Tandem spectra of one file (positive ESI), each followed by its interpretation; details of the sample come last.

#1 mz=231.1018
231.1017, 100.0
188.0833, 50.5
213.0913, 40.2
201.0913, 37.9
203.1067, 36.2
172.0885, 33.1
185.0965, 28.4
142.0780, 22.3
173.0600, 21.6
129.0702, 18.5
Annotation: Ion formula C14H15O3+; adduct and structure open. Confidence 0.99. Collision energy 27.5.
Peak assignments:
231.1017 C14H15O3+ (precursor)
213.0913 C14H13O2+ loss of H2O
203.1067 C13H15O2+ loss of CO
201.0913 C13H13O2+ loss of CH2O
188.0833 C12H12O2+•
185.0965 C13H13O+ loss of CH2O2
173.0600 C11H9O2+ loss of C3H6O
172.0885 C12H12O+•
142.0780 C11H10+•
129.0702 C10H9+

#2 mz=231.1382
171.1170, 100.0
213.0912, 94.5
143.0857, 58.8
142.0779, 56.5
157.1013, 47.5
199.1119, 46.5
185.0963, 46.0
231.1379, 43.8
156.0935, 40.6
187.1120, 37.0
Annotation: Ion formula C15H19O2+; adduct and structure open. Confidence 1.00. Collision energy 27.5.
Peak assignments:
231.1379 C15H19O2+ (precursor)
199.1119 C14H15O+ loss of CH4O
187.1120 C13H15O+ loss of C2H4O
185.0963 C13H13O+ loss of C2H6O
171.1170 C13H15+ loss of C2H4O2
157.1013 C12H13+ loss of C3H6O2
156.0935 C12H12+•
143.0857 C11H11+ loss of C4H8O2
142.0779 C11H10+•

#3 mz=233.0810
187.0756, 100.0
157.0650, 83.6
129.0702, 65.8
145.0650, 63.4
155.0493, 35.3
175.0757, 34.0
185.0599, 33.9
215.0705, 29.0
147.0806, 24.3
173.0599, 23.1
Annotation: Likely formula C13H12O4 ([M+H]+, ion C13H13O4+). Confidence 0.84. Collision energy 27.5.
Ranked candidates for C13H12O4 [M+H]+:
O=C1OCC2Cc3cc4c(cc3CC12)OCO4 21%
4-(1,3-benzodioxol-5-yl)-5-methyl-3-methylideneoxolan-2-one, C=C1C(=O)OC(C)C1c1ccc2c(c1)OCO2 10%
O=C1CC2Cc3cc4c(cc3CC2O1)OCO4 8%
something else 61%
Peak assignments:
215.0705 C13H11O3+ loss of H2O
187.0756 C12H11O2+ loss of CH2O2
185.0599 C12H9O2+ loss of CH4O2
175.0757 C11H11O2+ loss of C2H2O2
173.0599 C11H9O2+ loss of C2H4O2
157.0650 C11H9O+ loss of C2H4O3
155.0493 C11H7O+ loss of C2H6O3
147.0806 C10H11O+ loss of C3H2O3
145.0650 C10H9O+ loss of C3H4O3
129.0702 C10H9+

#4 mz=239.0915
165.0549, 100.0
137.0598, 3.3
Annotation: Likely formula C12H14O5 ([M+H]+, ion C12H15O5+). Confidence 0.87. Collision energy 27.5.
Peak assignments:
165.0549 C9H9O3+ loss of C3H6O2

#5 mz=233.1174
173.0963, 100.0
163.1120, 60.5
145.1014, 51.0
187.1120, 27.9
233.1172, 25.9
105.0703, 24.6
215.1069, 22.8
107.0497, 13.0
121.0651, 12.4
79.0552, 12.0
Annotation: Ion formula C14H17O3+; adduct and structure open. Confidence 1.00. Collision energy 27.5.
Peak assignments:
233.1172 C14H17O3+ (precursor)
215.1069 C14H15O2+ loss of H2O
187.1120 C13H15O+ loss of CH2O2
173.0963 C12H13O+ loss of C2H4O2
163.1120 C11H15O+ loss of C3H2O2
145.1014 C11H13+ loss of C3H4O3
121.0651 C8H9O+
107.0497 C7H7O+
105.0703 C8H9+
79.0552 C6H7+

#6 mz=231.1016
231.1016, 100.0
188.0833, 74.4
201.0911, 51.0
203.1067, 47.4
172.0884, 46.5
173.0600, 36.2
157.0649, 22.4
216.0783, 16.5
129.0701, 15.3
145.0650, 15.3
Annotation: Level 3: related to the [M+H-H2O]+ ion of 5-(3,4-dimethoxyphenyl)penta-2,4-dienoic acid, COc1ccc(C=CC=CC(=O)O)cc1OC, with +CH2 (+14.0157 Da). That gives C14H15O3+. The formula is firmer than the structure. Collision energy 27.5.
Peak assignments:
231.1016 C14H15O3+ (precursor)
216.0783 C13H12O3+•
203.1067 C13H15O2+ loss of CO
188.0833 C12H12O2+•
173.0600 C11H9O2+ loss of C3H6O
172.0884 C12H12O+•
157.0649 C11H9O+ loss of C3H6O2
145.0650 C10H9O+ loss of C4H6O2
129.0701 C10H9+

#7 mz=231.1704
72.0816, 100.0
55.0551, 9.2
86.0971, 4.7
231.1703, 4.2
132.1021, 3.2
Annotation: Likely formula C11H22N2O3 ([M+H]+, ion C11H23N2O3+). Confidence 1.00. Collision energy 27.5.
Ranked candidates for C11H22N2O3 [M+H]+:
Valylleucine, CC(C)CC(NC(=O)C(N)C(C)C)C(=O)O 8%
ValylIsoleucine, CCC(C)C(NC(=O)C(N)C(C)C)C(=O)O 5%
something else 87%
Peak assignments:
231.1703 C11H23N2O3+ (precursor)
86.0971 C5H12N+
72.0816 C4H10N+
55.0551 C4H7+

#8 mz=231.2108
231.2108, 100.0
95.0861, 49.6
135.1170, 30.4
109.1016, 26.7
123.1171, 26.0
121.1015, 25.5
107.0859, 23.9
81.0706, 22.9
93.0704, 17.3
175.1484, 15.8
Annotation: Ion formula C17H27+; adduct and structure open. Confidence 1.00. Collision energy 27.5.
Ranked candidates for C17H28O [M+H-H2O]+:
OC1(C2CCC3CCCCC3C2)C2CCCCC21 11%
8-(cyclohepten-1-yl)spiro[4.5]decan-8-ol, OC1(C2=CCCCCC2)CCC2(CCCC2)CC1 5%
di(cycloocten-1-yl)methanol, OC(C1=CCCCCCC1)C1=CCCCCCC1 4%
something else 80%
Peak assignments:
231.2108 C17H27+ (precursor)
175.1484 C13H19+ loss of C4H8
135.1170 C10H15+ loss of C7H12
123.1171 C9H15+
121.1015 C9H13+
109.1016 C8H13+
107.0859 C8H11+
95.0861 C7H11+
93.0704 C7H9+
81.0706 C6H9+

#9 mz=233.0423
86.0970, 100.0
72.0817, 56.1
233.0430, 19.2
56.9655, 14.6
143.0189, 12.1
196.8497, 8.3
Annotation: Not annotated. Collision energy 27.5.

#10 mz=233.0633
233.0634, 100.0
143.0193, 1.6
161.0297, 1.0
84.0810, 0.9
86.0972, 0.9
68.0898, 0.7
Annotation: No confident match or formula. Collision energy 27.5.

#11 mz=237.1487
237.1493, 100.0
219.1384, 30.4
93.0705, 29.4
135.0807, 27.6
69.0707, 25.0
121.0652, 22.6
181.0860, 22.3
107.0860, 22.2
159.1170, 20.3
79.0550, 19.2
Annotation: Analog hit: 8-[3-oxo-2-[(E)-pent-2-enyl]cyclopenten-1-yl]octanoic acid | CCC=CCC1=C(CCCCCCCC(=O)O)CCC1=O | [M+H]+ | delta -56.0626 | -C4H8. Ion C14H21O3+, neutral C14H20O3. The link is tentative. Collision energy 27.5.
Peak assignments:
237.1493 C14H21O3+ (precursor)
219.1384 C14H19O2+ loss of H2O
159.1170 C12H15+ loss of C2H6O3
135.0807 C9H11O+
121.0652 C8H9O+
107.0860 C8H11+
93.0705 C7H9+
79.0550 C6H7+

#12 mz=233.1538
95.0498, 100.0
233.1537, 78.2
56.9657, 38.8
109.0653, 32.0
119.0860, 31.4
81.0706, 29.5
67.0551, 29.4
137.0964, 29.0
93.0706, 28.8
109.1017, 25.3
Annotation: Ion formula C15H21O2+; adduct and structure open. Confidence 1.00. Collision energy 27.5.
Peak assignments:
233.1537 C15H21O2+ (precursor)
137.0964 C9H13O+ loss of C6H8O
119.0860 C9H11+
109.1017 C8H13+
109.0653 C7H9O+
95.0498 C6H7O+
93.0706 C7H9+
81.0706 C6H9+
67.0551 C5H7+

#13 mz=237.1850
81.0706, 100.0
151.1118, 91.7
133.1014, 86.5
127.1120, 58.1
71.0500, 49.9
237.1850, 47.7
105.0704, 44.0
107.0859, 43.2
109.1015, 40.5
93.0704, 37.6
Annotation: Ion formula C15H25O2+; adduct and structure open. Confidence 1.00. Collision energy 27.5.
Peak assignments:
237.1850 C15H25O2+ (precursor)
151.1118 C10H15O+ loss of C5H10O
133.1014 C10H13+
127.1120 C8H15O+
109.1015 C8H13+
107.0859 C8H11+
105.0704 C8H9+
93.0704 C7H9+
81.0706 C6H9+
71.0500 C4H7O+

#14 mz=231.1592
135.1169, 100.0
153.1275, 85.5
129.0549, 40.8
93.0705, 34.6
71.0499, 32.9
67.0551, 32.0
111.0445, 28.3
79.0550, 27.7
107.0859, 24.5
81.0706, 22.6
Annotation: Likely formula C12H22O4 ([M+H]+, ion C12H23O4+). Confidence 0.96. Collision energy 27.5.
Peak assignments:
153.1275 C10H17O+ loss of C2H6O3
135.1169 C10H15+ loss of C2H8O4
129.0549 C6H9O3+
111.0445 C6H7O2+
107.0859 C8H11+
93.0705 C7H9+
81.0706 C6H9+
79.0550 C6H7+
71.0499 C4H7O+
67.0551 C5H7+

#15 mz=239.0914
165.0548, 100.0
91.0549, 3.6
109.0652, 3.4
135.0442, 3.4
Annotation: Likely formula C12H14O5 ([M+H]+, ion C12H15O5+). Confidence 0.87. Collision energy 27.5.
Peak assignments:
165.0548 C9H9O3+ loss of C3H6O2

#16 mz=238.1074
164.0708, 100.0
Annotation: Likely formula C12H15NO4 ([M+H]+, ion C12H16NO4+). Confidence 0.93. Collision energy 27.5.
Peak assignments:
164.0708 C9H10NO2+ loss of C3H6O2

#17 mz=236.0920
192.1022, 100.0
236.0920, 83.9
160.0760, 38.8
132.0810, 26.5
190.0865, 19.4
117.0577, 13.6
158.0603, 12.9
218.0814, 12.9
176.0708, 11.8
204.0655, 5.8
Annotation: Likely formula C12H13NO4 ([M+H]+, ion C12H14NO4+). Confidence 0.88. Collision energy 27.5.
Ranked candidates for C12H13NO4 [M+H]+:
methyl 4,4-dimethyl-2-oxo-1H-3,1-benzoxazine-6-carboxylate, COC(=O)c1ccc2c(c1)C(C)(C)OC(=O)N2 16%
COC(=O)c1c(C)c(C(=O)O)c2n1C1CC1C2 6%
something else 78%
Peak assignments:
236.0920 C12H14NO4+ (precursor)
218.0814 C12H12NO3+ loss of H2O
204.0655 C11H10NO3+ loss of CH4O
192.1022 C11H14NO2+ loss of CO2
190.0865 C11H12NO2+ loss of CH2O2
176.0708 C10H10NO2+ loss of C2H4O2
160.0760 C10H10NO+ loss of C2H4O3
158.0603 C10H8NO+ loss of C2H6O3
132.0810 C9H10N+
117.0577 C8H7N+•

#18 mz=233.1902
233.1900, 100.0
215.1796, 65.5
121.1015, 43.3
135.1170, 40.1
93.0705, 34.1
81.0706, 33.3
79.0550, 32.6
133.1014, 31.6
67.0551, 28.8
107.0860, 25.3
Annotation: Ion formula C16H25O+; adduct and structure open. Confidence 1.00. Collision energy 27.5.
Peak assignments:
233.1900 C16H25O+ (precursor)
215.1796 C16H23+ loss of H2O
135.1170 C10H15+ loss of C6H10O
133.1014 C10H13+
121.1015 C9H13+
107.0860 C8H11+
93.0705 C7H9+
81.0706 C6H9+
79.0550 C6H7+
67.0551 C5H7+

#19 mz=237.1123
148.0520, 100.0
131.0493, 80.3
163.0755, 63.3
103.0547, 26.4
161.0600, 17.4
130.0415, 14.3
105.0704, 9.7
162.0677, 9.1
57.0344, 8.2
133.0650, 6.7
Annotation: Ion formula C13H17O4+; adduct and structure open. Confidence 1.00. Collision energy 27.5.
Peak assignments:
163.0755 C10H11O2+ loss of C3H6O2
161.0600 C10H9O2+ loss of C3H8O2
148.0520 C9H8O2+•
133.0650 C9H9O+
131.0493 C9H7O+
130.0415 C9H6O+•
105.0704 C8H9+
103.0547 C8H7+
57.0344 C3H5O+

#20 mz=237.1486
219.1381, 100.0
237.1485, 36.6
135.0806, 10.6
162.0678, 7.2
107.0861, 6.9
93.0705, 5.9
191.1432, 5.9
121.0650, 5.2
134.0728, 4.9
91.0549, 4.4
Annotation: Likely formula C14H20O3 ([M+H]+, ion C14H21O3+). Confidence 0.92. Collision energy 27.5.
Ranked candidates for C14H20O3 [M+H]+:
CCCCCc1oc(C=CC(=O)O)c(C)c1C (in silico) 19%
Cc1c2oc(c1C)CCC(=O)OCCCCC2 4%
something else 77%
Peak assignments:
237.1485 C14H21O3+ (precursor)
219.1381 C14H19O2+ loss of H2O
191.1432 C13H19O+ loss of CH2O2
135.0806 C9H11O+
121.0650 C8H9O+
107.0861 C8H11+
93.0705 C7H9+
91.0549 C7H7+

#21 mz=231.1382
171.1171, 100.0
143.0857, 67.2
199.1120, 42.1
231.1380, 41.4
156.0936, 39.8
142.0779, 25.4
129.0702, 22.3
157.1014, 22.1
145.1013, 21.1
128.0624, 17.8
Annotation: Ion formula C15H19O2+; adduct and structure open. Confidence 1.00. Collision energy 27.5.
Peak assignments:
231.1380 C15H19O2+ (precursor)
199.1120 C14H15O+ loss of CH4O
171.1171 C13H15+ loss of C2H4O2
157.1014 C12H13+ loss of C3H6O2
156.0936 C12H12+•
145.1013 C11H13+ loss of C4H6O2
143.0857 C11H11+ loss of C4H8O2
142.0779 C11H10+•
129.0702 C10H9+
128.0624 C10H8+•

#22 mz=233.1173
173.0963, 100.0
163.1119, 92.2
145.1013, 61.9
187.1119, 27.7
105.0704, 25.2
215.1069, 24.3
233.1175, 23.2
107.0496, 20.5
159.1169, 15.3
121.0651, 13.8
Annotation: Ion formula C14H17O3+; adduct and structure open. Confidence 1.00. Collision energy 27.5.
Peak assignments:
233.1175 C14H17O3+ (precursor)
215.1069 C14H15O2+ loss of H2O
187.1119 C13H15O+ loss of CH2O2
173.0963 C12H13O+ loss of C2H4O2
163.1119 C11H15O+ loss of C3H2O2
159.1169 C12H15+ loss of C2H2O3
145.1013 C11H13+ loss of C3H4O3
121.0651 C8H9O+
107.0496 C7H7O+
105.0704 C8H9+

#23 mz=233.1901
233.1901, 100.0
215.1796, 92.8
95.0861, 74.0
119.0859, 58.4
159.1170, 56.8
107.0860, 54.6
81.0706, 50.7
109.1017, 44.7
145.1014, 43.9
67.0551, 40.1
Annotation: Ion formula C16H25O+; adduct and structure open. Confidence 1.00. Collision energy 27.5.
Peak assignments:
233.1901 C16H25O+ (precursor)
215.1796 C16H23+ loss of H2O
159.1170 C12H15+ loss of C4H10O
145.1014 C11H13+ loss of C5H12O
119.0859 C9H11+
109.1017 C8H13+
107.0860 C8H11+
95.0861 C7H11+
81.0706 C6H9+
67.0551 C5H7+

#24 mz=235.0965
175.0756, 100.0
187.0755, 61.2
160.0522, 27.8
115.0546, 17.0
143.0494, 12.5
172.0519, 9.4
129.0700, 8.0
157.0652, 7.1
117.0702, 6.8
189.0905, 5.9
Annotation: Ion formula C13H15O4+; adduct and structure open. Confidence 1.00. Collision energy 27.5.
Peak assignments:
187.0755 C12H11O2+ loss of CH4O2
175.0756 C11H11O2+ loss of C2H4O2
160.0522 C10H8O2+•
157.0652 C11H9O+ loss of C2H6O3
143.0494 C10H7O+ loss of C3H8O3
129.0700 C10H9+
117.0702 C9H9+
115.0546 C9H7+

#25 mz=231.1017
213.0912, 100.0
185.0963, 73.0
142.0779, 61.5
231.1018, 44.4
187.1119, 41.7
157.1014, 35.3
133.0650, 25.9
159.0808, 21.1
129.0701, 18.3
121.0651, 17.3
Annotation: Ion formula C14H15O3+; adduct and structure open. Confidence 1.00. Collision energy 27.5.
Peak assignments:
231.1018 C14H15O3+ (precursor)
213.0912 C14H13O2+ loss of H2O
187.1119 C13H15O+ loss of CO2
185.0963 C13H13O+ loss of CH2O2
159.0808 C11H11O+ loss of C3H4O2
157.1014 C12H13+ loss of C2H2O3
142.0779 C11H10+•
133.0650 C9H9O+ loss of C5H6O2
129.0701 C10H9+
121.0651 C8H9O+

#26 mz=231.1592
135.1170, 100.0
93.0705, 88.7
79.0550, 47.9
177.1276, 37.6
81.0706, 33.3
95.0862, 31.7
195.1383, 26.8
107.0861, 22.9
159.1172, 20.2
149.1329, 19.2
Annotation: Likely formula C12H22O4 ([M+H]+, ion C12H23O4+). Confidence 0.95. Collision energy 27.5.
Peak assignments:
195.1383 C12H19O2+ loss of 2 H2O
177.1276 C12H17O+ loss of 3 H2O
159.1172 C12H15+ loss of H8O4
149.1329 C11H17+ loss of CH6O4
135.1170 C10H15+ loss of C2H8O4
107.0861 C8H11+
95.0862 C7H11+
93.0705 C7H9+
81.0706 C6H9+
79.0550 C6H7+

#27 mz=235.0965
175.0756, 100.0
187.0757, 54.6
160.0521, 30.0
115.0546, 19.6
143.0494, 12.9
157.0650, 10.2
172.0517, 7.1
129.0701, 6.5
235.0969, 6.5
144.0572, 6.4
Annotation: Ion formula C13H15O4+; adduct and structure open. Confidence 1.00. Collision energy 27.5.
Peak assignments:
235.0969 C13H15O4+ (precursor)
187.0757 C12H11O2+ loss of CH4O2
175.0756 C11H11O2+ loss of C2H4O2
160.0521 C10H8O2+•
157.0650 C11H9O+ loss of C2H6O3
143.0494 C10H7O+ loss of C3H8O3
129.0701 C10H9+
115.0546 C9H7+

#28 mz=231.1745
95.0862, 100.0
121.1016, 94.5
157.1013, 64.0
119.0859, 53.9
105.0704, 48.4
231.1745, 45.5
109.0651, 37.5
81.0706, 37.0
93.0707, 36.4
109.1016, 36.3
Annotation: Ion formula C16H23O+; adduct and structure open. Confidence 1.00. Collision energy 27.5.
Peak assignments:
231.1745 C16H23O+ (precursor)
157.1013 C12H13+ loss of C4H10O
121.1016 C9H13+
119.0859 C9H11+
109.1016 C8H13+
109.0651 C7H9O+
105.0704 C8H9+
95.0862 C7H11+
93.0707 C7H9+
81.0706 C6H9+

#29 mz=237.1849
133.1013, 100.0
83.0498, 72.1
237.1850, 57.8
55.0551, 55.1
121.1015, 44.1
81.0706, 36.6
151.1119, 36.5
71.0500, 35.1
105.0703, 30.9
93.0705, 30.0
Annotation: Ion formula C15H25O2+; adduct and structure open. Confidence 1.00. Collision energy 27.5.
Peak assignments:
237.1850 C15H25O2+ (precursor)
151.1119 C10H15O+ loss of C5H10O
133.1013 C10H13+
121.1015 C9H13+
105.0703 C8H9+
93.0705 C7H9+
83.0498 C5H7O+
81.0706 C6H9+
71.0500 C4H7O+
55.0551 C4H7+

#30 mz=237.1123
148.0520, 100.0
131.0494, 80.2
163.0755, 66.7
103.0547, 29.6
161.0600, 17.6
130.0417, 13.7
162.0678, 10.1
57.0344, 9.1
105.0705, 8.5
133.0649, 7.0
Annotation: Ion formula C13H17O4+; adduct and structure open. Confidence 1.00. Collision energy 27.5.
Peak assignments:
163.0755 C10H11O2+ loss of C3H6O2
162.0678 C10H10O2+•
161.0600 C10H9O2+ loss of C3H8O2
148.0520 C9H8O2+•
133.0649 C9H9O+
131.0494 C9H7O+
130.0417 C9H6O+•
105.0705 C8H9+
103.0547 C8H7+
57.0344 C3H5O+

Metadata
Species named by the depositors: Osmanthus fragrans
Mass spectrometer: Q Exactive
Dataset: Reference metabolome of Osmanthus fragrans, several tissues, redundant spectra removed
